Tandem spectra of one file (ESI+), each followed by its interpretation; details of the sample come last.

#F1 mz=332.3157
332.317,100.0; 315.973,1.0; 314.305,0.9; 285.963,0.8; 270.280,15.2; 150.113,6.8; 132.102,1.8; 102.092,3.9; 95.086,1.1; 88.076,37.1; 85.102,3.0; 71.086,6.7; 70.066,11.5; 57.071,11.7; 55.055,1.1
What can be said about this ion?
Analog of 2,2'-(Tetradecylimino)diethanol (CCCCCCCCCCCCCCN(CCO)CCO); mass difference +30.0106, +CH2O. 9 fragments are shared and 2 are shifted. So [M+H]+ of C19H41NO3. The formula is firmer than the structure. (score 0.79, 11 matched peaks). tR 2.7 min.
Peak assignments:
55.055 = C4H7+
57.071 = C4H9+
70.066 = C4H8N+
71.086 = C5H11+
85.102 = C6H13+
88.076 = C4H10NO+
102.092 = C5H12NO+
132.102 = C6H14NO2+
270.280 = C17H36NO+ loss of C2H6O2
332.317 = C19H42NO3+ precursor

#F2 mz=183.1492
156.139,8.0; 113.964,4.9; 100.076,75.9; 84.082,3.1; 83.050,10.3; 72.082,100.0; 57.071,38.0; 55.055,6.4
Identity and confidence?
Ion formula C10H19N2O+; adduct and structure open. Confidence 1.00. tR 2.7 min.
Peak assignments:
55.055 = C4H7+
57.071 = C4H9+
72.082 = C4H10N+
83.050 = C5H7O+
100.076 = C5H10NO+ loss of C5H9N
156.139 = C9H18NO+ loss of HCN

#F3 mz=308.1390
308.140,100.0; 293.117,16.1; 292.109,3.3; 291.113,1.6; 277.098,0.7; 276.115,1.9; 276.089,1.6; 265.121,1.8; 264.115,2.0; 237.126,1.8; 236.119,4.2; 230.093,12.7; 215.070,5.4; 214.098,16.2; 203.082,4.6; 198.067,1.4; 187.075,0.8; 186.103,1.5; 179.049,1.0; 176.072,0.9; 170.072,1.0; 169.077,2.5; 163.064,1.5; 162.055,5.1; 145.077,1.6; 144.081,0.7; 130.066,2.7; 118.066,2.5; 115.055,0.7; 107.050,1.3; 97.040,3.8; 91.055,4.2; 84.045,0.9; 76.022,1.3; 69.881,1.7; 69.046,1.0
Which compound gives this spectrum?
Likely formula C18H17N3O2 ([M+H]+, ion C18H18N3O2+). Confidence 0.97. tR 2.6 min.
Peak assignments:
69.046 = C3H5N2+
84.045 = C4H6NO+
91.055 = C7H7+
97.040 = C4H5N2O+
107.050 = C7H7O+
115.055 = C9H7+
118.066 = C8H8N+
130.066 = C9H8N+
144.081 = C10H10N+
145.077 = C9H9N2+
162.055 = C9H8NO2+
169.077 = C11H9N2+
170.072 = C10H8N3+
176.072 = C10H10NO2+
186.103 = C11H12N3+
198.067 = C11H8N3O+
203.082 = C11H11N2O2+
214.098 = C12H12N3O+ loss of C6H6O
215.070 = C11H9N3O2+•
230.093 = C12H12N3O2+ loss of C6H6
236.119 = C15H14N3+ loss of C3H4O2
264.115 = C16H14N3O+ loss of C2H4O
276.115 = C17H14N3O+ loss of CH4O
277.098 = C17H13N2O2+ loss of CH5N
291.113 = C18H15N2O2+ loss of NH3
292.109 = C17H14N3O2+ loss of CH4
293.117 = C17H15N3O2+•
308.140 = C18H18N3O2+ precursor

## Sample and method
Organism or sample type: Mus musculus
Instrument: Q Exactive Plus
Latitude and longitude as deposited: 35.19 N, 97.44 W
Extract: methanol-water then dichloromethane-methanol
Treatment: uninfected control
Health: healthy
Material: lung tissue
Method: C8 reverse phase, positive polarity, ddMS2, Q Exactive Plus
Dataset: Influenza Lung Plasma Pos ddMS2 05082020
